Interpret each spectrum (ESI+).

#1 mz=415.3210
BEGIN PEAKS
(191.107 1.000) = C12H15O2+
(163.076 0.995) = C10H11O2+
(177.091 0.897) = C11H13O2+
(137.060 0.389) = C8H9O2+
(133.065 0.342) = C9H9O+
(149.060 0.118) = C9H9O2+
(81.070 0.102) = C6H9+
(95.086 0.087) = C7H11+
(105.033 0.069) = C7H5O+
(193.812 0.066)
END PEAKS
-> Composition C27H43O3+; not identified further. Likely class: Prenol lipids. Confidence 0.99. RT 362 s.
Possible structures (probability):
Cc1cc(O)cc2c1OC(C)(CCCC(C)CCCC(C)CCCC(C)C(=O)O)CC2 as [M+H-H2O]+ 24%
CC(C)=CCC(=O)C(C)CCCC(C)CCCC1(C)CCc2cc(O)cc(C)c2O1 as [M+H]+ (in silico) 4%
not listed 72%

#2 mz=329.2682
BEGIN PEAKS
(95.086 1.000) = C7H11+
(81.070 0.854) = C6H9+
(67.055 0.458) = C5H7+
(109.101 0.371) = C8H13+
(121.101 0.336) = C9H13+
(135.117 0.251) = C10H15+
(69.070 0.224) = C5H9+
(83.086 0.189) = C6H11+
(93.070 0.168) = C7H9+
(97.101 0.157) = C7H13+
END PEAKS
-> Likely formula C19H36O4 ([M+H]+, ion C19H37O4+). Likely class: Fatty Acyls. Confidence 0.83. RT 400 s.

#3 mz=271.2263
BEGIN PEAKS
(113.096 1.000) = C7H13O+
(85.101 0.957) = C6H13+
(95.086 0.456) = C7H11+
(69.070 0.373) = C5H9+
(97.101 0.372) = C7H13+
(81.070 0.344) = C6H9+
(271.227 0.330) = precursor
(83.086 0.320) = C6H11+
(217.195 0.292) = C16H25+ loss of 3 H2O
(57.070 0.268) = C4H9+
END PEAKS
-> Likely formula C16H30O3 ([M+H]+, ion C16H31O3+). Confidence 0.92. RT 381 s.
Possible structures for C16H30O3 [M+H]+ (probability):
10-keto palmitic acid, CCCCCCC(=O)CCCCCCCCC(=O)O 30%
not listed 70%

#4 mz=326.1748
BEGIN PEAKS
(98.060 1.000) = C5H8NO+
(165.115 0.659) = C10H15NO+•
(326.174 0.548) = precursor
(161.060 0.423) = C10H9O2+
(131.049 0.394) = C9H7O+
(67.055 0.096) = C5H7+
(209.117 0.096) = C12H17O3+
(81.070 0.095) = C6H9+
(69.070 0.087) = C5H9+
(93.070 0.087) = C7H9+
END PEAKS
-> Composition C20H24NO3+; not identified further. Confidence 1.00. RT 355 s.

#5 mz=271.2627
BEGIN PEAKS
(95.086 1.000) = C7H11+
(81.070 0.677) = C6H9+
(109.101 0.481) = C8H13+
(67.055 0.383) = C5H7+
(83.086 0.370) = C6H11+
(97.101 0.330) = C7H13+
(69.070 0.250) = C5H9+
(123.117 0.167) = C9H15+
(55.055 0.156) = C4H7+
(57.070 0.118) = C4H9+
END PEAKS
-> Likely formula C17H34O2 ([M+H]+, ion C17H35O2+). Confidence 0.82. RT 398 s.

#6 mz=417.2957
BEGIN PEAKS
(145.061 1.000) = C5H9N2O3+
(106.050 0.467) = C3H8NO3+
(312.252 0.280) = C18H34NO3+
(349.234 0.170) = C16H33N2O6+ loss of C5H8
(237.221 0.167) = C16H29O+
(116.034 0.138) = C4H6NO3+
(83.086 0.077) = C6H11+
(60.045 0.072) = C2H6NO+
(381.274 0.062) = C21H37N2O4+ loss of 2 H2O
(399.287 0.060) = C21H39N2O5+ loss of H2O
END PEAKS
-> Likely formula C21H40N2O6 ([M+H]+, ion C21H41N2O6+). Likely class: Carboxylic acids and derivatives. Confidence 0.96. RT 359 s.
Possible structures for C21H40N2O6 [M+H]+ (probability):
CCCCCCCCCCCCCC(O)CC(=O)NCC(=O)NC(CO)C(=O)O (in silico) 15%
CC(C)CCCCCCCCCCC(O)CC(=O)NCC(=O)NC(CO)C(=O)O (in silico) 6%
not listed 79%

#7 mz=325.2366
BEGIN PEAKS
(307.226 1.000) = C19H31O3+ loss of H2O
(165.127 0.594) = C11H17O+
(289.215 0.510)
(261.222 0.335) = C18H29O+ loss of CH2O2 + H2O
(99.081 0.270) = C6H11O+
(71.086 0.254) = C5H11+
(95.086 0.238) = C7H11+
(181.158 0.152) = C12H21O+
(81.070 0.144) = C6H9+
(191.144 0.117) = C13H19O+
END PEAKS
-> Likely formula C19H32O4 ([M+H]+, ion C19H33O4+). Confidence 0.92. RT 364 s.

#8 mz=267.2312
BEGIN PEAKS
(95.086 1.000) = C7H11+
(81.070 0.664) = C6H9+
(135.117 0.513) = C10H15+
(109.101 0.492) = C8H13+
(267.232 0.428) = precursor
(67.055 0.393) = C5H7+
(149.132 0.319) = C11H17+
(121.101 0.275) = C9H13+
(93.070 0.263) = C7H9+
(107.085 0.261) = C8H11+
END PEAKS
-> Composition C17H31O2+; not identified further. Confidence 1.00. RT 360 s.

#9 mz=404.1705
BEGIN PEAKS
(149.060 1.000) = C9H9O2+
(105.033 0.513) = C7H5O+
(177.055 0.142) = C10H9O3+
(221.081 0.105) = C12H13O4+
END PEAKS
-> Composition C21H26NO7+; not identified further. Confidence 0.96. RT 365 s.

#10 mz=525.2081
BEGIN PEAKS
(525.213 1.000) = precursor
(157.084 0.378) = C6H14NaO3+
(261.110 0.263) = C13H18NaO4+
(305.099 0.177) = C14H18NaO6+
(165.091 0.080) = C10H13O2+
(409.124 0.070)
(69.070 0.069) = C5H9+
(190.080 0.047)
(403.174 0.046)
(498.776 0.040)
END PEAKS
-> Likely formula C27H34O9 ([M+Na]+, ion C27H34NaO9+). Confidence 0.91. RT 357 s.

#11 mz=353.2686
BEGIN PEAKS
(335.258 1.000) = C21H35O3+ loss of H2O
(317.247 0.805) = C21H33O2+ loss of 2 H2O
(165.127 0.696) = C11H17O+
(71.086 0.243) = C5H11+
(289.252 0.232) = C20H33O+ loss of CH2O2 + H2O
(99.080 0.221) = C6H11O+
(209.190 0.221)
(81.070 0.192) = C6H9+
(95.086 0.157) = C7H11+
(109.065 0.139)
END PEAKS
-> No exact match. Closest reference: FA 18:2;O ([M+H]+ 297.2424), shifted by +56.0262 (+C3H4O). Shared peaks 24, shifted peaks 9. Likely C21H36O4, observed as [M+H]+. Treat the relationship as a lead only. RT 399 s.

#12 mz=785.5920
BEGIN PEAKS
(357.279 1.000) = C24H37O2+
(339.268 0.144) = C24H35O+
(358.282 0.127)
(215.179 0.070) = C16H23+
(321.257 0.059) = C24H33+
(135.117 0.055) = C10H15+
(221.154 0.047) = C14H21O2+
(195.138 0.045) = C12H19O2+
(175.148 0.042) = C13H19+
(149.133 0.040) = C11H17+
END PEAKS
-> Composition C48H81O8+; not identified further. Confidence 1.00. RT 343 s.
Possible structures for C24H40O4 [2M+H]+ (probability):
Deoxycholic acid, CC(CCC(=O)O)C1CCC2C3CCC4CC(O)CCC4(C)C3CC(O)C12C 30%
ChenoDeoxyCholic acid, CC(CCC(=O)O)C1CCC2C3C(O)CC4CC(O)CCC4(C)C3CCC12C 13%
Hyodeoxycholic acid, CC(CCC(=O)O)C1CCC2C3CC(O)C4CC(O)CCC4(C)C3CCC12C 5%
CC(CCC(=O)O)C1CCC2C3CCC4CC(O)CCC4(C)C3C(O)CC12C 4%
1beta,3alpha-Dihydroxy-5beta-cholan-24-oic Acid, CC(CCC(=O)O)C1CCC2C3CCC4CC(O)CC(O)C4(C)C3CCC12C 3%
not listed 45%

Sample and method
Organism: Homo sapiens
Mass spectrometer: Q Exactive
Sample metadata: material: feces; dose: 10 mg feces; dilution factor: DF10; method: C18 RP-UHPLC Q Exactive positive
Title: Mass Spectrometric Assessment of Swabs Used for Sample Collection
